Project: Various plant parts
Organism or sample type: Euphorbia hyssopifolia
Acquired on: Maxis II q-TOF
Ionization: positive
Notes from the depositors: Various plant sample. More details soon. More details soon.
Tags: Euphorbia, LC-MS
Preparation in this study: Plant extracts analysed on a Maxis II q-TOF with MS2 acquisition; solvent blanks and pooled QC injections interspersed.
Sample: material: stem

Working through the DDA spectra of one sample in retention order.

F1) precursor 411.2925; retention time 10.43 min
95.086 <14> "C7H11+"
97.064 <18> "C6H9O+"
105.069 <6> "C8H9+"
107.084 <9>
109.102 <21> "C8H13+"
119.086 <8> "C9H11+"
121.100 <10>
123.117 <8> "C9H15+"
133.102 <13> "C10H13+"
135.117 <5> "C10H15+"
145.099 <9>
147.117 <25>
161.131 <10>
173.096 <10> "C12H13O+"
175.148 <9> "C13H19+"
191.107 <30> "C12H15O2+"
192.112 <6>
203.179 <100> "C15H23+"
204.183 <18>
219.173 <6>
395.335 <12>
411.288 <36> "precursor"
Which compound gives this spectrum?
Ion formula C27H39O3+; adduct and structure open.

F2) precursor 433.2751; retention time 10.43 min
79.055 <1> "C6H7+"
107.051 <1>
119.085 <3> "C9H11+"
120.088 <1>
129.057 <1>
131.047 <1> "C7H8NaO+"
135.044 <1> "C8H7O2+"
135.082 <2>
145.068 <2>
145.105 <2>
147.065 <1>
158.070 <1>
173.095 <14> "C12H13O+"
174.098 <2>
191.106 <1> "C12H15O2+"
231.100 <10> "C12H16NaO3+"
232.097 <1>
415.212 <1>
431.258 <1>
431.298 <2>
431.341 <1>
433.271 <100> "precursor"
Annotation?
Ion formula C27H38NaO3+; adduct and structure open. This ion alone may not settle the call.

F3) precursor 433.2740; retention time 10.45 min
89.058 <1>
95.086 <1> "C7H11+"
107.084 <1>
119.087 <5> "C9H11+"
135.044 <1> "C8H7O2+"
135.079 <1> "C7H12NaO+"
144.056 <1>
145.062 <2> "C8H10NaO+"
145.100 <2>
149.132 <1>
173.096 <11> "C12H13O+"
174.098 <3>
191.104 <1> "C10H16NaO2+"
213.088 <1>
231.099 <7> "C12H16NaO3+"
232.104 <1>
269.142 <1>
270.150 <1>
284.151 <1>
415.206 <2>
431.298 <2>
433.271 <100> "precursor"
What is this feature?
Ion formula C27H38NaO3+; adduct and structure open. This ion alone may not settle the call.

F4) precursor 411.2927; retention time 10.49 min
81.072 <6>
93.072 <7>
95.086 <11> "C7H11+"
97.064 <22> "C6H9O+"
105.069 <8>
107.086 <16> "C8H11+"
109.102 <19> "C8H13+"
119.083 <10>
121.100 <9>
123.118 <8> "C9H15+"
133.101 <14> "C10H13+"
135.116 <8>
145.100 <7>
147.117 <24>
161.133 <15> "C12H17+"
175.149 <7> "C13H19+"
191.107 <29> "C12H15O2+"
201.164 <9> "C15H21+"
203.180 <100> "C15H23+"
204.184 <18>
219.174 <6> "C15H23O+"
411.289 <34> "precursor"
What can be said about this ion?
Ion formula C27H39O3+; adduct and structure open.

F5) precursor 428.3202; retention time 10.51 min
95.086 <16> "C7H11+"
105.071 <12> "C8H9+"
107.086 <24> "C8H11+"
109.101 <28> "C8H13+"
119.086 <13> "C9H11+"
121.101 <16>
133.101 <17> "C10H13+"
135.118 <17>
145.101 <49> "C11H13+"
147.117 <49>
161.133 <24> "C12H17+"
173.096 <27> "C12H13O+"
191.107 <35> "C12H15O2+"
195.065 <13>
201.163 <16>
203.179 <100> "C15H23+"
204.182 <18>
207.138 <55> "C13H19O2+"
222.113 <19> "C12H16NO3+"
223.116 <20>
269.138 <18>
426.382 <15>
Which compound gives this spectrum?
Ion C27H42NO3+, likely [M+NH4]+ of C27H38O3; structure open.

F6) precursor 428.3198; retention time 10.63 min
91.056 <7>
95.086 <18> "C7H11+"
105.069 <8>
107.085 <13> "C8H11+"
109.101 <25> "C8H13+"
119.086 <17> "C9H11+"
121.102 <14>
123.120 <10>
133.102 <13>
135.117 <8> "C10H15+"
145.065 <14> "C10H9O+"
145.101 <43> "C11H13+"
146.104 <8>
147.118 <30>
161.133 <11> "C12H17+"
173.097 <59> "C12H13O+"
175.148 <7> "C13H19+"
191.108 <28> "C12H15O2+"
203.180 <100> "C15H23+"
204.182 <18>
219.174 <10> "C15H23O+"
409.346 <11>
Best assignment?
Ion C27H42NO3+, likely [M+NH4]+ of C27H38O3; structure open.

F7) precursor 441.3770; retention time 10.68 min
109.102 <6> "C8H13+"
133.102 <3> "C10H13+"
135.117 <4> "C10H15+"
137.134 <3>
149.133 <4>
161.132 <4>
163.148 <4> "C12H19+"
173.133 <3> "C13H17+"
175.147 <5>
191.180 <12> "C14H23+"
201.163 <4> "C15H21+"
203.179 <7> "C15H23+"
215.181 <3>
229.196 <5> "C17H25+"
241.197 <3>
381.298 <5>
383.328 <5>
409.382 <4>
423.363 <6> "C30H47O+ (loss of H2O)"
427.394 <6>
439.361 <4>
441.373 <100> "precursor"
What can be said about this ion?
Ion formula C30H49O2+; adduct and structure open.

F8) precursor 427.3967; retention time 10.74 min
95.086 <22> "C7H11+"
109.101 <42> "C8H13+"
123.118 <20> "C9H15+"
135.118 <16> "C10H15+"
145.101 <14> "C11H13+"
147.117 <21>
149.133 <34>
161.132 <16> "C12H17+"
163.148 <28> "C12H19+"
179.143 <19> "C12H19O+"
189.164 <15> "C14H21+"
191.180 <55> "C14H23+"
203.180 <65> "C15H23+"
205.195 <26> "C15H25+"
207.175 <20> "C14H23O+"
217.195 <20> "C16H25+"
219.174 <19> "C15H23O+"
219.211 <36> "C16H27+"
409.383 <45> "C30H49+ (loss of H2O)"
410.387 <15>
425.377 <29>
427.393 <100> "precursor"
Annotation?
Ion formula C30H51O+; adduct and structure open.

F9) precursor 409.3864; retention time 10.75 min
95.086 <13> "C7H11+"
109.102 <100> "C8H13+"
123.117 <11> "C9H15+"
133.104 <8>
135.116 <11>
137.133 <10> "C10H17+"
147.118 <15>
149.133 <19>
161.132 <15> "C12H17+"
163.148 <20> "C12H19+"
173.133 <11> "C13H17+"
175.150 <13>
191.108 <11>
191.179 <33> "C14H23+"
203.180 <47> "C15H23+"
205.194 <12>
217.196 <12> "C16H25+"
219.176 <86>
219.210 <20> "C16H27+"
220.176 <10>
393.351 <10> "C29H45+ (loss of CH4)"
409.382 <54> "precursor"
Annotation?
Ion formula C30H49+; adduct and structure open.

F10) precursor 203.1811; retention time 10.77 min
69.904 <1>
79.052 <1>
81.071 <3> "C6H9+"
93.070 <4> "C7H9+"
95.086 <7> "C7H11+"
97.102 <2> "C7H13+"
105.070 <6> "C8H9+ (loss of C7H14)"
107.086 <11> "C8H11+ (loss of C7H12)"
109.102 <21> "C8H13+ (loss of C7H10)"
110.110 <1>
119.087 <10> "C9H11+ (loss of C6H12)"
121.101 <6>
133.100 <8>
134.129 <2>
135.117 <3> "C10H15+ (loss of C5H8)"
144.051 <2>
147.117 <20>
148.123 <2>
161.138 <6>
169.089 <7>
169.134 <2>
203.179 <100> "precursor"
What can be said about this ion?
Ion formula C15H23+; adduct and structure open.

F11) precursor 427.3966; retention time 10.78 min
95.086 <24> "C7H11+"
107.086 <19> "C8H11+"
109.102 <42> "C8H13+"
123.117 <26> "C9H15+"
135.117 <28> "C10H15+"
145.101 <16> "C11H13+"
147.118 <27>
149.133 <41>
161.133 <21> "C12H17+"
163.148 <35> "C12H19+"
179.143 <26> "C12H19O+"
189.164 <18> "C14H21+"
191.179 <71> "C14H23+"
203.180 <62> "C15H23+"
205.195 <34> "C15H25+"
207.175 <22> "C14H23O+"
217.196 <22> "C16H25+"
219.210 <41> "C16H27+"
409.382 <45> "C30H49+ (loss of H2O)"
410.386 <15>
425.377 <24>
427.393 <100> "precursor"
Identity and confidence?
Ion formula C30H51O+; adduct and structure open.

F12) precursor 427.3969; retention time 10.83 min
95.085 <25> "C7H11+"
107.086 <22> "C8H11+"
109.100 <56> "C8H13+"
123.117 <20> "C9H15+"
133.102 <18> "C10H13+"
135.117 <25> "C10H15+"
145.102 <32> "C11H13+"
147.117 <43>
149.133 <27>
161.132 <21> "C12H17+"
163.149 <22> "C12H19+"
173.096 <26> "C12H13O+"
191.107 <39>
191.178 <47>
203.179 <100> "C15H23+"
205.192 <24>
207.174 <20>
219.210 <34>
407.367 <18>
409.382 <40> "C30H49+ (loss of H2O)"
425.376 <33>
427.392 <84> "precursor"
Best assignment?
Ion C30H51O+, likely [M+H]+ of C30H50O; structure open.
